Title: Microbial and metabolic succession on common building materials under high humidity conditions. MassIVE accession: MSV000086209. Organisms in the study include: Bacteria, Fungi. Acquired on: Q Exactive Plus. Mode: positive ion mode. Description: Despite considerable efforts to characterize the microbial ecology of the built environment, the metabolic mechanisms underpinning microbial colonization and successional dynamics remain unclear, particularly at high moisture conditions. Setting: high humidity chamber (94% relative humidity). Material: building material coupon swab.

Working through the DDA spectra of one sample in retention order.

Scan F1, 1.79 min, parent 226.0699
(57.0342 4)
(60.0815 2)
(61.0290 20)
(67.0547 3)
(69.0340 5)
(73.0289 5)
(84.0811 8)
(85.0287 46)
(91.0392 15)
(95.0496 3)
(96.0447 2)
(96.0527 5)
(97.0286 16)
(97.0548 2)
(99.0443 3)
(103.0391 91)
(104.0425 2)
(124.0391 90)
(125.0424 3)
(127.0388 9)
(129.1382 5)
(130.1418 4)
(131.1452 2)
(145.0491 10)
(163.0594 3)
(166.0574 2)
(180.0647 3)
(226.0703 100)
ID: Composition C10H12NO5+; not identified further.
Fragment ions: m/z 226.0703 C10H12NO5+ (precursor); m/z 145.0491 C6H9O4+ (loss of C4H3NO); m/z 127.0388 C6H7O3+ (loss of C4H5NO2); m/z 124.0391 C6H6NO2+; m/z 103.0391 C4H7O3+; m/z 97.0286 C5H5O2+; m/z 91.0392 C3H7O3+; m/z 85.0287 C4H5O2+; m/z 73.0289 C3H5O2+; m/z 69.0340 C4H5O+; m/z 61.0290 C2H5O2+; m/z 57.0342 C3H5O+

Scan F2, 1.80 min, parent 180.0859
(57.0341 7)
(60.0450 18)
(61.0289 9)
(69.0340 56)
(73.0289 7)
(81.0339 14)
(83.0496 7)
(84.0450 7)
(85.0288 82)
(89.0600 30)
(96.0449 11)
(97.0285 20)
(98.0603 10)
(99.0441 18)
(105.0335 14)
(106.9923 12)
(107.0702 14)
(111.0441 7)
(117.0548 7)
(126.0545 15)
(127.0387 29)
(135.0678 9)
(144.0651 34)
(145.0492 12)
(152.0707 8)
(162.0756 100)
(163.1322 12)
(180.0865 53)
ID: Likely formula C6H13NO5 ([M+H]+, ion C6H14NO5+).
Fragment ions: m/z 180.0865 C6H14NO5+ (precursor); m/z 162.0756 C6H12NO4+ (loss of H2O); m/z 145.0492 C6H9O4+ (loss of H2O + NH3); m/z 144.0651 C6H10NO3+ (loss of 2 H2O); m/z 127.0387 C6H7O3+ (loss of 2 H2O + NH3); m/z 126.0545 C6H8NO2+ (loss of 3 H2O); m/z 117.0548 C5H9O3+ (loss of CH5NO2); m/z 107.0702 C4H11O3+ (loss of C2H3NO2); m/z 99.0441 C5H7O2+ (loss of CH7NO3); m/z 98.0603 C5H8NO+ (loss of CH6O4); m/z 97.0285 C5H5O2+ (loss of CH9NO3); m/z 96.0449 C5H6NO+ (loss of CH8O4); m/z 89.0600 C4H9O2+ (loss of C2H5NO3); m/z 85.0288 C4H5O2+ (loss of C2H9NO3); m/z 84.0450 C4H6NO+ (loss of C2H8O4); m/z 83.0496 C5H7O+ (loss of CH7NO4); m/z 81.0339 C5H5O+ (loss of CH9NO4); m/z 73.0289 C3H5O2+; m/z 69.0340 C4H5O+; m/z 61.0289 C2H5O2+; m/z 60.0450 C2H6NO+; m/z 57.0341 C3H5O+
Chance of each structure for C6H13NO5 [M+H]+: 2-amino-6-(hydroxymethyl)oxane-3,4,5-triol, NC1OC(CO)C(O)C(O)C1O: 0.21; 3-amino-3-deoxy-glucopyranose, NC1C(O)C(O)OC(CO)C1O: 0.13; 5-aminooxy-2-(hydroxymethyl)oxane-3,4-diol, NOC1COC(CO)C(O)C1O: 0.04; 4-aminooxy-6-(hydroxymethyl)oxane-2,5-diol, NOC1CC(O)OC(CO)C1O: 0.04; Glucosamine, NC1C(O)OC(CO)C(O)C1O: 0.04; something else: 0.54

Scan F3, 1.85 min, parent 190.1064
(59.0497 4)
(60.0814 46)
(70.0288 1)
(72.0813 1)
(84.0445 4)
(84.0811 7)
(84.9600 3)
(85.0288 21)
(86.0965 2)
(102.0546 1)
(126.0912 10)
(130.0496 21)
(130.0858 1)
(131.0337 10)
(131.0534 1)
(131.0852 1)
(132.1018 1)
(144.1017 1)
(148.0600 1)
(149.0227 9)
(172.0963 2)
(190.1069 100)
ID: Composition C8H16NO4+; not identified further.
Fragment ions: m/z 190.1069 C8H16NO4+ (precursor); m/z 172.0963 C8H14NO3+ (loss of H2O); m/z 131.0337 C5H7O4+ (loss of C3H9N); m/z 130.0496 C5H8NO3+ (loss of C3H8O); m/z 126.0912 C7H12NO+ (loss of CH2O2 + H2O); m/z 86.0965 C5H12N+; m/z 85.0288 C4H5O2+; m/z 84.0811 C5H10N+; m/z 84.0445 C4H6NO+; m/z 60.0814 C3H10N+; m/z 59.0497 C3H7O+

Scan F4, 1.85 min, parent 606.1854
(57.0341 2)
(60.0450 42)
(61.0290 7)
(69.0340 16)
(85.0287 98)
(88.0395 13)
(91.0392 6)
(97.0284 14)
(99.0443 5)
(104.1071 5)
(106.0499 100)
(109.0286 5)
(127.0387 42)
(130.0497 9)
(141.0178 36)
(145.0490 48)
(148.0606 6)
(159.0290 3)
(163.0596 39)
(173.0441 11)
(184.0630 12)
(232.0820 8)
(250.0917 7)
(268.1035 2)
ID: Composition C21H36NO19+; not identified further.
Fragment ions: m/z 250.0917 C9H16NO7+; m/z 232.0820 C9H14NO6+; m/z 173.0441 C7H9O5+; m/z 163.0596 C6H11O5+; m/z 148.0606 C5H10NO4+; m/z 145.0490 C6H9O4+; m/z 141.0178 C6H5O4+; m/z 130.0497 C5H8NO3+; m/z 127.0387 C6H7O3+; m/z 109.0286 C6H5O2+; m/z 106.0499 C3H8NO3+; m/z 104.1071 C5H14NO+; m/z 99.0443 C5H7O2+; m/z 97.0284 C5H5O2+; m/z 91.0392 C3H7O3+; m/z 88.0395 C3H6NO2+; m/z 85.0287 C4H5O2+; m/z 69.0340 C4H5O+; m/z 61.0290 C2H5O2+; m/z 60.0450 C2H6NO+

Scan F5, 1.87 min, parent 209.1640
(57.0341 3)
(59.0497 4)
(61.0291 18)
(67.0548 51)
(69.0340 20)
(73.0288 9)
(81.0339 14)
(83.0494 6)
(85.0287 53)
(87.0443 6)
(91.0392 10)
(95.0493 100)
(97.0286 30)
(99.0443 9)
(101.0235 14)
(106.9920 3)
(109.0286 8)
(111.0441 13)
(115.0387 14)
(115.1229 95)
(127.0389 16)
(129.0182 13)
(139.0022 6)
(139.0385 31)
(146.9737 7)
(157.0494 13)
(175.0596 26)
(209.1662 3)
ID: Likely formula C12H20N2O ([M+H]+, ion C12H21N2O+).
Fragment ions: m/z 209.1662 C12H21N2O+ (precursor); m/z 115.1229 C6H15N2+ (loss of C6H6O); m/z 95.0493 C6H7O+; m/z 83.0494 C5H7O+; m/z 81.0339 C5H5O+; m/z 69.0340 C4H5O+; m/z 67.0548 C5H7+
Chance of each structure for C12H20N2O [M+H]+: 1-[(2R,5S)-2,5-dimethylpiperazin-1-yl]hexa-2,4-dien-1-one, CC=CC=CC(=O)N1CC(C)NCC1C: 0.09; 1-(2,6-dimethylpiperazin-1-yl)hexa-2,4-dien-1-one, CC=CC=CC(=O)N1C(C)CNCC1C: 0.08; something else: 0.83

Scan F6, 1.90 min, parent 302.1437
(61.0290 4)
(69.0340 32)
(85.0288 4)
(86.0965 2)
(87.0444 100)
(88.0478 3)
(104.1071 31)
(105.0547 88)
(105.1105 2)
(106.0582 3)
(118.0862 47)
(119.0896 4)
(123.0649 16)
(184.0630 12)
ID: Composition C10H24NO9+; not identified further.
Fragment ions: m/z 123.0649 C4H11O4+; m/z 105.0547 C4H9O3+; m/z 87.0444 C4H7O2+; m/z 69.0340 C4H5O+; m/z 61.0290 C2H5O2+

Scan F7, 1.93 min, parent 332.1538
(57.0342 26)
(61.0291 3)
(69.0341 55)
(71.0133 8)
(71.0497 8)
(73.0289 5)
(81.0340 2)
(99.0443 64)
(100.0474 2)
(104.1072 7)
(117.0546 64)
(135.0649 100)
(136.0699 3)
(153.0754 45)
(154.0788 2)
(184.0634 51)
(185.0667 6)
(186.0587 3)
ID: Composition C11H26NO10+; not identified further.
Fragment ions: m/z 153.0754 C5H13O5+; m/z 135.0649 C5H11O4+; m/z 117.0546 C5H9O3+; m/z 99.0443 C5H7O2+; m/z 73.0289 C3H5O2+; m/z 71.0497 C4H7O+; m/z 71.0133 C3H3O2+; m/z 69.0341 C4H5O+; m/z 57.0342 C3H5O+

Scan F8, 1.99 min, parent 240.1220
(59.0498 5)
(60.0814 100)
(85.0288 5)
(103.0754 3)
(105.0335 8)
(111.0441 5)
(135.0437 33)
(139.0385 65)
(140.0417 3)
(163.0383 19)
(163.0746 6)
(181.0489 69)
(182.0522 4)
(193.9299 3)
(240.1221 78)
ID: Composition C12H18NO4+; not identified further. Likely class: Carboxylic acids and derivatives.
Fragment ions: m/z 240.1221 C12H18NO4+ (precursor); m/z 181.0489 C9H9O4+ (loss of C3H9N); m/z 163.0746 C10H11O2+ (loss of C2H7NO2); m/z 163.0383 C9H7O3+ (loss of C3H11NO); m/z 139.0385 C7H7O3+; m/z 135.0437 C8H7O2+; m/z 111.0441 C6H7O2+; m/z 105.0335 C7H5O+; m/z 85.0288 C4H5O2+; m/z 60.0814 C3H10N+; m/z 59.0498 C3H7O+
Chance of each structure for C12H17NO4 [M]+: 3-(3,4-dihydroxyphenyl)-2-(trimethylazaniumyl)propanoate, C[N+](C)(C)C(Cc1ccc(O)c(O)c1)C(=O)[O-]: 0.40; something else: 0.60

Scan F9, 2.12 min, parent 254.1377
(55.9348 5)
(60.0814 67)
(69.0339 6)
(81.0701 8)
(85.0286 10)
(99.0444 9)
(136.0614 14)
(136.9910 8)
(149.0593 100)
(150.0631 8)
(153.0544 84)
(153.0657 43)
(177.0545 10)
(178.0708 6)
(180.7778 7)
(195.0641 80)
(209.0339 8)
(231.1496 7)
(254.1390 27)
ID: Composition C13H20NO4+; not identified further. Likely class: Carboxylic acids and derivatives.
Fragment ions: m/z 254.1390 C13H20NO4+ (precursor); m/z 195.0641 C10H11O4+ (loss of C3H9N); m/z 177.0545 C10H9O3+ (loss of C3H11NO); m/z 153.0544 C8H9O3+; m/z 149.0593 C9H9O2+; m/z 99.0444 C5H7O2+; m/z 85.0286 C4H5O2+; m/z 81.0701 C6H9+; m/z 69.0339 C4H5O+; m/z 60.0814 C3H10N+

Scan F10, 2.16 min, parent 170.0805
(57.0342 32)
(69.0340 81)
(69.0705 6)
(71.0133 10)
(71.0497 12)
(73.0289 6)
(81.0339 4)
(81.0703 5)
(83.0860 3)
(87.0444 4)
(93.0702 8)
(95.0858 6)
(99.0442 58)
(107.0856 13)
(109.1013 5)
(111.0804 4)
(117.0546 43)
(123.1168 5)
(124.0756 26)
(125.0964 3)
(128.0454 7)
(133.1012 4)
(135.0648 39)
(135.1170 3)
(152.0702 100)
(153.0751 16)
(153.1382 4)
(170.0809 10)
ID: Likely formula C8H11NO3 ([M+H]+, ion C8H12NO3+).
Fragment ions: m/z 170.0809 C8H12NO3+ (precursor); m/z 152.0702 C8H10NO2+ (loss of H2O); m/z 124.0756 C7H10NO+ (loss of CH2O2); m/z 117.0546 C5H9O3+ (loss of C3H3N); m/z 111.0804 C7H11O+ (loss of CHNO2); m/z 99.0442 C5H7O2+ (loss of C3H5NO); m/z 95.0858 C7H11+ (loss of CHNO3); m/z 93.0702 C7H9+ (loss of CH3NO3); m/z 81.0703 C6H9+ (loss of C2H3NO3); m/z 73.0289 C3H5O2+ (loss of C5H7NO); m/z 71.0497 C4H7O+ (loss of C4H5NO2); m/z 71.0133 C3H3O2+ (loss of C5H9NO); m/z 69.0705 C5H9+; m/z 69.0340 C4H5O+; m/z 57.0342 C3H5O+

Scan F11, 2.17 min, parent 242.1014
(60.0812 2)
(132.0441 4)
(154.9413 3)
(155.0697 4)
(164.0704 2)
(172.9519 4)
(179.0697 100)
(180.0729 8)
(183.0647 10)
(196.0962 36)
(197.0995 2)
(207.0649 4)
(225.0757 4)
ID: Composition C11H16NO5+; not identified further. Likely class: Carboxylic acids and derivatives.
Fragment ions: m/z 225.0757 C11H13O5+ (loss of NH3); m/z 196.0962 C10H14NO3+ (loss of CH2O2); m/z 183.0647 C9H11O4+ (loss of C2H5NO); m/z 179.0697 C10H11O3+ (loss of CH5NO2)

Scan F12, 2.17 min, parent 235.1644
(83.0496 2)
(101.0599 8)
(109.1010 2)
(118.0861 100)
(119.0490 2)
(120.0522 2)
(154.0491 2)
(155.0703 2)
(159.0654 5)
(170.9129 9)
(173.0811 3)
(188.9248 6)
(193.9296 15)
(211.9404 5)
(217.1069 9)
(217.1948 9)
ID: Composition C10H23N2O4+; not identified further.
Fragment ions: m/z 118.0861 C5H12NO2+; m/z 101.0599 C5H9O2+
